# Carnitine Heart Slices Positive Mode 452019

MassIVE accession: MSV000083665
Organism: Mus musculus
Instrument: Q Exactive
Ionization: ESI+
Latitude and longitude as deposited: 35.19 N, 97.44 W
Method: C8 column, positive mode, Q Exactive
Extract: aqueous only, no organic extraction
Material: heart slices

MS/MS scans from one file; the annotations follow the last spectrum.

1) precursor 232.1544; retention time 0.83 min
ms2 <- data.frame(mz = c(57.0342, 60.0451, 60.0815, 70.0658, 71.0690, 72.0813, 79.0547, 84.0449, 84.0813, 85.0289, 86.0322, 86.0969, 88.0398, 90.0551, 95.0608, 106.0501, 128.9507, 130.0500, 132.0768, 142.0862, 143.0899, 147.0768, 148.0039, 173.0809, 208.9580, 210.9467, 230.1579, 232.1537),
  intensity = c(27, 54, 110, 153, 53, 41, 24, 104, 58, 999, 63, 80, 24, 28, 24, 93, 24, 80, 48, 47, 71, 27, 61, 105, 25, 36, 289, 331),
  assignment = c(NA, "C2H6NO+ loss of C9H16O3", "C3H10N+ loss of C8H12O4", "C4H8N+ loss of C7H14O4", NA, "C4H10N+ loss of C7H12O4", NA, "C4H6NO+ loss of C7H16O3", "C5H10N+ loss of C6H12O4", "C4H5O2+ loss of C7H17NO2", NA, "C5H12N+ loss of C6H10O4", NA, NA, NA, "C3H8NO3+ loss of C8H14O", NA, "C5H8NO3+ loss of C6H14O", NA, "C7H12NO2+ loss of C4H10O2", NA, NA, NA, "C8H13O4+ loss of C3H9N", NA, NA, NA, "C11H22NO4+ precursor"))
2) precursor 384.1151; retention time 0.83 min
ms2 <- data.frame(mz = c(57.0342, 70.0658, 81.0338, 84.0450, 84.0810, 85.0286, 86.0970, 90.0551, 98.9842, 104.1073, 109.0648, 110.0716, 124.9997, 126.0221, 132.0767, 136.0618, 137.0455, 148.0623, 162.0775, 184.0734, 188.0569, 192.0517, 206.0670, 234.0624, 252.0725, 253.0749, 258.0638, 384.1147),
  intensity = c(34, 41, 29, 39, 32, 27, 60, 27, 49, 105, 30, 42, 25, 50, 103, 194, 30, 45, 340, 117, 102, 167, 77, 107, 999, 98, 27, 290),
  assignment = c("C3H5O+", NA, NA, NA, NA, "C4H5O2+", NA, NA, NA, NA, NA, NA, NA, NA, NA, NA, NA, "C6H6N5+", NA, NA, NA, NA, NA, NA, NA, NA, NA, "C14H18N5O8+ precursor"))
3) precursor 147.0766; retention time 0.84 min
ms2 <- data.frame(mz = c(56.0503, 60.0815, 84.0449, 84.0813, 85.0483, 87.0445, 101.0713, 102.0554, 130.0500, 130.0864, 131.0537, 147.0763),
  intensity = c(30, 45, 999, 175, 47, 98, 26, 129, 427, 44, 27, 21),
  assignment = c("C3H6N+ loss of C2H5NO3", NA, "C4H6NO+ loss of CH5NO2", NA, NA, NA, "C4H9N2O+ loss of CH2O2", "C4H8NO2+ loss of CH3NO", "C5H8NO3+ loss of NH3", NA, NA, "C5H11N2O3+ precursor"))
4) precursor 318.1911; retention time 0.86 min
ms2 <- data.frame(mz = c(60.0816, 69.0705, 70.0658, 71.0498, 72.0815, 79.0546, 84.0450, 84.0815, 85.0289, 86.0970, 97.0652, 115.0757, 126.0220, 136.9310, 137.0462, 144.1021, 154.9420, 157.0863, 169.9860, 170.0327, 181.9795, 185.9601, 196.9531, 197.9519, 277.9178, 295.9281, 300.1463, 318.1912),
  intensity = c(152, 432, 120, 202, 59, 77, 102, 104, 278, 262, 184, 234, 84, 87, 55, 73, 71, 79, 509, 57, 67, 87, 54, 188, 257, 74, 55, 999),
  assignment = c("C3H10N+", "C5H9+", "C4H8N+", "C4H7O+", "C4H10N+", "C6H7+", "C4H6NO+", "C5H10N+", "C4H5O2+", "C5H12N+", "C6H9O+", "C6H11O2+", NA, NA, NA, "C7H14NO2+ loss of C8H14O4", NA, "C8H13O3+ loss of C7H15NO3", NA, NA, NA, NA, NA, NA, NA, NA, NA, "C15H28NO6+ precursor"))
5) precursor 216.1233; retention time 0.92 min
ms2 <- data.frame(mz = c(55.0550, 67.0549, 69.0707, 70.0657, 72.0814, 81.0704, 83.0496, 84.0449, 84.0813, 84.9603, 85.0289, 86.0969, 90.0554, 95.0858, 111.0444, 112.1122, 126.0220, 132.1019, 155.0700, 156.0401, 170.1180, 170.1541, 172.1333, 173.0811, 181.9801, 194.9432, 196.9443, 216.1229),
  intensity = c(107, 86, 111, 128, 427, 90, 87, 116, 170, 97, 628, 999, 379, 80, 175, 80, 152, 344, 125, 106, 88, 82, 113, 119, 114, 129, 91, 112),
  assignment = c("C4H7+ loss of C6H11NO4", "C5H7+ loss of C5H11NO4", "C5H9+ loss of C5H9NO4", "C4H8N+ loss of C6H10O4", "C4H10N+ loss of C6H8O4", "C6H9+ loss of C4H9NO4", "C5H7O+ loss of C5H11NO3", "C4H6NO+ loss of C6H12O3", "C5H10N+ loss of C5H8O4", NA, "C4H5O2+ loss of C6H13NO2", "C5H12N+ loss of C5H6O4", "C3H8NO2+ loss of C7H10O2", "C7H11+ loss of C3H7NO4", "C6H7O2+ loss of C4H11NO2", "C7H14N+ loss of C3H4O4", NA, "C6H14NO2+ loss of C4H4O2", "C8H11O3+ loss of C2H7NO", NA, "C9H16NO2+ loss of CH2O2", NA, "C9H18NO2+ loss of CO2", "C8H13O4+ loss of C2H5N", NA, NA, NA, "C10H18NO4+ precursor"))
6) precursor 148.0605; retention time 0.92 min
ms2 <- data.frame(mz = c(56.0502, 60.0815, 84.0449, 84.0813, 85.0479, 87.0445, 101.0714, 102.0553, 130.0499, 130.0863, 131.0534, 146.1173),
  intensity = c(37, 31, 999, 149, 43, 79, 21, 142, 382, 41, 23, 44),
  assignment = c("C3H6N+ loss of C2H4O4", NA, "C4H6NO+ loss of CH2O2 + H2O", NA, NA, NA, NA, "C4H8NO2+ loss of CH2O2", "C5H8NO3+ loss of H2O", NA, NA, NA))
7) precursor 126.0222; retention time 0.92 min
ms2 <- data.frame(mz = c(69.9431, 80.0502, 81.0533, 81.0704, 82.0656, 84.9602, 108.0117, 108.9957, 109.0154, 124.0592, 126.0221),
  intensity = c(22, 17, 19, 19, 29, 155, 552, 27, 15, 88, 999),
  assignment = c(NA, NA, NA, NA, NA, NA, "C2H6NO2S+ loss of H2O", "C2H5O3S+ loss of NH3", NA, NA, "C2H8NO3S+ precursor"))
8) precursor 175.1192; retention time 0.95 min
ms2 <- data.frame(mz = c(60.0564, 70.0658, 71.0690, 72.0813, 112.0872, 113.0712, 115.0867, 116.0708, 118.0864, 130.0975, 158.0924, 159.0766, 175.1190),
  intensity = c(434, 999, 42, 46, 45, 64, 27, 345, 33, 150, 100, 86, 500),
  assignment = c(NA, "C4H8N+ loss of C2H7N3O2", NA, "C4H10N+ loss of C2H5N3O2", "C5H10N3+ loss of CH5NO2", NA, "C5H11N2O+ loss of CH4N2O", "C5H10NO2+ loss of CH5N3", NA, "C5H12N3O+ loss of CH3NO", "C6H12N3O2+ loss of NH3", NA, "C6H15N4O2+ precursor"))
9) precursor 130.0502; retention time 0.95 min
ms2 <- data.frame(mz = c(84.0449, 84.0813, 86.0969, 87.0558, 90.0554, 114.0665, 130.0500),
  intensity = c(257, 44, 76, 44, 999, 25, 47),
  assignment = c("C4H6NO+ loss of CH2O2", NA, NA, NA, NA, NA, "C5H8NO3+ precursor"))
10) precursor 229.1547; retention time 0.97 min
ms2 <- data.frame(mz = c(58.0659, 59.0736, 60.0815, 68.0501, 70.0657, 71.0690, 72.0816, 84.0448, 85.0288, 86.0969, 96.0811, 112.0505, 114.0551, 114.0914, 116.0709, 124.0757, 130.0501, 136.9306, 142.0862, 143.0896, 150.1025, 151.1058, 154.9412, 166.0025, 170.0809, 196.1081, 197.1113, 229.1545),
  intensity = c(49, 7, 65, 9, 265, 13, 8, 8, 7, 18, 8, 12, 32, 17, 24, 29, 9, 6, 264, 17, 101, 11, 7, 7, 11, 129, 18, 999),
  assignment = c("C3H8N+ loss of C8H13NO3", NA, "C3H10N+ loss of C8H11NO3", NA, "C4H8N+ loss of C7H13NO3", NA, NA, NA, NA, "C5H12N+ loss of C6H9NO3", NA, NA, "C5H8NO2+ loss of C6H13NO", "C6H12NO+ loss of C5H9NO2", "C5H10NO2+ loss of C6H11NO", "C7H10NO+ loss of C4H11NO2", NA, NA, "C7H12NO2+ loss of C4H9NO", NA, NA, NA, NA, NA, "C8H12NO3+ loss of C3H9N", NA, NA, "C11H21N2O3+ precursor"))
11) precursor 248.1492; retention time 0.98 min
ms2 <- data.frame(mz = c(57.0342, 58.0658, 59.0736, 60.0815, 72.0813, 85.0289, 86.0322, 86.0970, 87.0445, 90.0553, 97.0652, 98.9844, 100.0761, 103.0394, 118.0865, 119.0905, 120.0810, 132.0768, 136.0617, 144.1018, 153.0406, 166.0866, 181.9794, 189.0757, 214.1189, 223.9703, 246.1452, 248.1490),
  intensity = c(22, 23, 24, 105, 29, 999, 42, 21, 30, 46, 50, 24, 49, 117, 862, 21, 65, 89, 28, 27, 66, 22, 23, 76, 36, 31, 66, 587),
  assignment = c(NA, NA, NA, "C3H10N+ loss of C8H12O5", NA, "C4H5O2+ loss of C7H17NO3", NA, NA, NA, "C3H8NO2+ loss of C8H14O3", "C6H9O+ loss of C5H13NO4", NA, "C5H10NO+ loss of C6H12O4", "C4H7O3+ loss of C7H15NO2", "C5H12NO2+ loss of C6H10O3", NA, "C8H10N+ loss of C3H12O5", NA, NA, NA, NA, NA, NA, "C8H13O5+ loss of C3H9N", NA, NA, NA, "C11H22NO5+ precursor"))
12) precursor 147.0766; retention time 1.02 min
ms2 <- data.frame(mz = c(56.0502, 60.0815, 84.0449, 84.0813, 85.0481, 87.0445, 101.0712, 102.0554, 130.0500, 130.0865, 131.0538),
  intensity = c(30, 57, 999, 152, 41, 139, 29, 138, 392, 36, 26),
  assignment = c("C3H6N+ loss of C2H5NO3", NA, "C4H6NO+ loss of CH5NO2", NA, NA, NA, "C4H9N2O+ loss of CH2O2", "C4H8NO2+ loss of CH3NO", "C5H8NO3+ loss of NH3", NA, NA))
13) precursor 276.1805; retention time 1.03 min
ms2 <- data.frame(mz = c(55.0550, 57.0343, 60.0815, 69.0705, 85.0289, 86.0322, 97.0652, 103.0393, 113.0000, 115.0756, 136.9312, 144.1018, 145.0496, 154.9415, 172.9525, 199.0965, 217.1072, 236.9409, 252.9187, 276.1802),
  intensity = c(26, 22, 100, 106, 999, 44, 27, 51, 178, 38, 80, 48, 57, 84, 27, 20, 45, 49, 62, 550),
  assignment = c(NA, NA, "C3H10N+", "C5H9+", "C4H5O2+ loss of C9H21NO3", NA, NA, "C4H7O3+ loss of C9H19NO2", NA, NA, NA, "C7H14NO2+ loss of C6H12O3", "C6H9O4+ loss of C7H17NO", NA, NA, NA, "C10H17O5+ loss of C3H9N", NA, NA, "C13H26NO5+ precursor"))
14) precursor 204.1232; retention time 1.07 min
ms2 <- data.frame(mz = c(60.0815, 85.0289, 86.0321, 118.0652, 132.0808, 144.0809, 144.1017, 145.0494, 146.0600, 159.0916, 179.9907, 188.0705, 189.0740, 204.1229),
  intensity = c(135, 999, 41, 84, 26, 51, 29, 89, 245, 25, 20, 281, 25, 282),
  assignment = c("C3H10N+ loss of C6H8O4", "C4H5O2+ loss of C5H13NO2", NA, "C8H8N+ loss of CH10O4", NA, NA, NA, "C6H9O4+ loss of C3H9N", NA, NA, NA, NA, NA, "C9H18NO4+ precursor"))
15) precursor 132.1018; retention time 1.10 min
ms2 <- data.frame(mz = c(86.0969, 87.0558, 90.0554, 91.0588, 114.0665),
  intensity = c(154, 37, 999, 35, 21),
  assignment = c("C5H12N+ loss of CH2O2", NA, "C3H8NO2+ loss of C3H6", NA, NA))
16) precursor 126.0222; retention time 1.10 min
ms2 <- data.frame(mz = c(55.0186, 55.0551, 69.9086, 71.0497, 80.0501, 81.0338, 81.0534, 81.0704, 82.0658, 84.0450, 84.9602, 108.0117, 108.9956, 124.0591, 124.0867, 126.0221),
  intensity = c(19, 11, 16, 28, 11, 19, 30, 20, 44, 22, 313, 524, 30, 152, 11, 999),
  assignment = c(NA, NA, NA, NA, NA, NA, NA, NA, NA, NA, NA, "C2H6NO2S+ loss of H2O", "C2H5O3S+ loss of NH3", NA, NA, "C2H8NO3S+ precursor"))
17) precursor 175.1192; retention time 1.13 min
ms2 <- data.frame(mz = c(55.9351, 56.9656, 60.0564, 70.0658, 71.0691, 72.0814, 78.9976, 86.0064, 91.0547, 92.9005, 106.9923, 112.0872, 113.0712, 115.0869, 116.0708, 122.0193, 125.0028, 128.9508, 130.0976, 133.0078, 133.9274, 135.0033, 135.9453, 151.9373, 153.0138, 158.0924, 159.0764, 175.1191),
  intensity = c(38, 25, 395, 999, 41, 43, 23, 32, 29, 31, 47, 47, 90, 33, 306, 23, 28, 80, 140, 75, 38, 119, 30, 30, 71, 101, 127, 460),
  assignment = c(NA, NA, NA, "C4H8N+ loss of C2H7N3O2", NA, "C4H10N+ loss of C2H5N3O2", NA, NA, NA, NA, NA, "C5H10N3+ loss of CH5NO2", NA, "C5H11N2O+ loss of CH4N2O", "C5H10NO2+ loss of CH5N3", NA, NA, NA, "C5H12N3O+ loss of CH3NO", NA, NA, NA, NA, NA, NA, "C6H12N3O2+ loss of NH3", NA, "C6H15N4O2+ precursor"))
18) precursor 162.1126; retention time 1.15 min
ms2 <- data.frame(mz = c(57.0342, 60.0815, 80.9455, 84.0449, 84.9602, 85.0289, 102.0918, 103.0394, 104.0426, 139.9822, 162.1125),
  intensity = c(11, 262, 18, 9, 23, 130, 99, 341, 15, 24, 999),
  assignment = c("C3H5O+ loss of C4H11NO2", "C3H10N+ protonated trimethylamine", NA, NA, NA, "C4H5O2+ acylcarnitine marker", "C5H12NO+ loss of C2H4O2", "C4H7O3+ loss of C3H9N", NA, NA, "C7H16NO3+ precursor"))
19) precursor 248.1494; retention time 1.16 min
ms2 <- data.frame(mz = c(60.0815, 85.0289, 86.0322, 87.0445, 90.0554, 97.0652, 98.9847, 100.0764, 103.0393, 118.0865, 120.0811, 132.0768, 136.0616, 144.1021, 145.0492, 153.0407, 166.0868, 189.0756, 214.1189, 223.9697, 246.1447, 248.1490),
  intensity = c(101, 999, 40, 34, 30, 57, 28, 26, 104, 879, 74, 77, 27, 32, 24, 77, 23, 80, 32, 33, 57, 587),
  assignment = c("C3H10N+ loss of C8H12O5", "C4H5O2+ loss of C7H17NO3", NA, NA, NA, "C6H9O+ loss of C5H13NO4", NA, NA, "C4H7O3+ loss of C7H15NO2", "C5H12NO2+ loss of C6H10O3", "C8H10N+ loss of C3H12O5", NA, NA, NA, NA, NA, NA, "C8H13O5+ loss of C3H9N", NA, NA, NA, "C11H22NO5+ precursor"))
20) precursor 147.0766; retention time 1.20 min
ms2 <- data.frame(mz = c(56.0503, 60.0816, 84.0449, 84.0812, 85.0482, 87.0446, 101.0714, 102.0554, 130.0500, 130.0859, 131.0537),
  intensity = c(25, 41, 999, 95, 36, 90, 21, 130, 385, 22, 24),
  assignment = c("C3H6N+ loss of C2H5NO3", NA, "C4H6NO+ loss of CH5NO2", NA, NA, NA, "C4H9N2O+ loss of CH2O2", "C4H8NO2+ loss of CH3NO", "C5H8NO3+ loss of NH3", NA, NA))
21) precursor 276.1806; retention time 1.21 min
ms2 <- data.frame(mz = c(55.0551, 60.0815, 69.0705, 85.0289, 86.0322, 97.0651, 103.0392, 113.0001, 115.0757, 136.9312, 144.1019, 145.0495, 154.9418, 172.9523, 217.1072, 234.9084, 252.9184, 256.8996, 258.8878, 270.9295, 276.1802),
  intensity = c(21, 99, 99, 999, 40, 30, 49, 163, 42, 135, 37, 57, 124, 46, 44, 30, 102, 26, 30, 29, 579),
  assignment = c(NA, "C3H10N+", "C5H9+", "C4H5O2+ loss of C9H21NO3", NA, NA, "C4H7O3+ loss of C9H19NO2", NA, "C6H11O2+ loss of C7H15NO3", NA, NA, "C6H9O4+ loss of C7H17NO", NA, NA, "C10H17O5+ loss of C3H9N", NA, NA, NA, NA, NA, "C13H26NO5+ precursor"))
22) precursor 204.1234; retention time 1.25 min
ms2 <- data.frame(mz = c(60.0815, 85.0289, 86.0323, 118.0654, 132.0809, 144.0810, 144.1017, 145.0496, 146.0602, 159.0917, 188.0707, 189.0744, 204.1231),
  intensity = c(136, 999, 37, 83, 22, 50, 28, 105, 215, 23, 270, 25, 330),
  assignment = c("C3H10N+ loss of C6H8O4", "C4H5O2+ loss of C5H13NO2", NA, "C8H8N+ loss of CH10O4", NA, NA, NA, "C6H9O4+ loss of C3H9N", NA, NA, NA, NA, "C9H18NO4+ precursor"))

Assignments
1 (232.1544): CAR 4:0, C11H21NO4, [M+H]+; acylcarnitine by its class-specific fragments.
2 (384.1151): Formula C14H17N5O8, ion [M+H]+. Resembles S-N6-succinyladenosine (O=C(O)CC(Nc1ncnc2c1ncn2C1OC(CO)C(O)C1O)C(=O)O) but not peak for peak; possibly an isomer. Belongs to Nucleosides, nucleotides, and analogues / Purine nucleosides.
3 (147.0766): Neutral formula C5H10N2O3 ([M+H]+); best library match Glutamine, SMILES N=C(O)CCC(N)C(=O)O.
4 (318.1911): acylcarnitine; CAR 8:1;O2; C15H27NO6; [M+H]+.
5 (216.1233): Ion C10H18NO4+, likely [M+H]+ of C10H17NO4; structure open.
6 (148.0605): [M+H]+, C5H9NO4, NC(CCC(=O)O)C(=O)O, glutamic acid [level 2]. Class: Organic acids and derivatives > Carboxylic acids and derivatives.
7 (126.0222): Taurine, NCCS(=O)(=O)O; C2H7NO3S, [M+H]+. No standard was run. Class: Organic sulfonic acids and derivatives.
Candidates for C2H7NO3S [M+H]+, with the chance of each: Taurine, NCCS(=O)(=O)O 91% | something else 9%
8 (175.1192): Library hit: Arginine; C6H14N4O2; [M+H]+; C(CCNC(=N)N)C(N)C(=O)O.
9 (130.0502): Composition C5H8NO3+; not identified further. Class: Carboxylic acids and derivatives.
Candidates, with the chance of each: Pyroglutamic acid, O=C1CCC(C(=O)O)N1 as [M+H]+ 30% | glutamic acid, NC(CCC(=O)O)C(=O)O as [M+H-H2O]+ 4% | something else 66%
10 (229.1547): Composition C11H21N2O3+; not identified further.
Candidates for C11H20N2O3 [M]+, with the chance of each: Tmap, CC(C(=O)N1CCCC1C(=O)[O-])[N+](C)(C)C 30% | something else 70%
11 (248.1492): [M+H]+ of CAR 4:0;O, C11H21NO5 (rule-based lipid annotation).
12 (147.0766): Level 2: Glutamine | C5H10N2O3 | [M+H]+ | N=C(O)CCC(N)C(=O)O. (Carboxylic acids and derivatives)
13 (276.1805): Lipid: CAR 6:0;O (C13H25NO5, [M+H]+).
14 (204.1232): Composition C9H18NO4+; not identified further.
15 (132.1018): Ion C6H14NO2+, likely [M+H]+ of C6H13NO2; structure open.
Candidates for C6H13NO2 [M+H]+, with the chance of each: 2-(propan-2-ylamino)propanoic acid, CC(C)NC(C)C(=O)O 6% | Leucine, CC(C)CC(N)C(=O)O 5% | something else 89%
16 (126.0222): Taurine, NCCS(=O)(=O)O; C2H7NO3S, [M+H]+. No standard was run. Class: Organic sulfonic acids and derivatives.
Candidates for C2H7NO3S [M+H]+, with the chance of each: Taurine, NCCS(=O)(=O)O 93% | something else 7%
17 (175.1192): Formula C6H14N4O2, ion [M+H]+. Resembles Arginine (N=C(N)NCCCC(N)C(=O)O) but not peak for peak; possibly an isomer.
18 (162.1126): Carnitine, C7H15NO3, [M+H]+, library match (level 2). SMILES [N+](C)(C)(C)CC(O)CC(=O)[O-]
19 (248.1494): Level 3: CAR 4:0;O | C11H21NO5 | [M+H]+. Only the carbons, unsaturation and extra oxygens of the chain are known.
20 (147.0766): Glutamine, C5H10N2O3, [M+H]+, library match (level 2). SMILES N=C(O)CCC(N)C(=O)O
21 (276.1806): CAR 6:0;O, C13H25NO5, [M+H]+; acylcarnitine by its class-specific fragments.
22 (204.1234): Composition C9H18NO4+; not identified further.
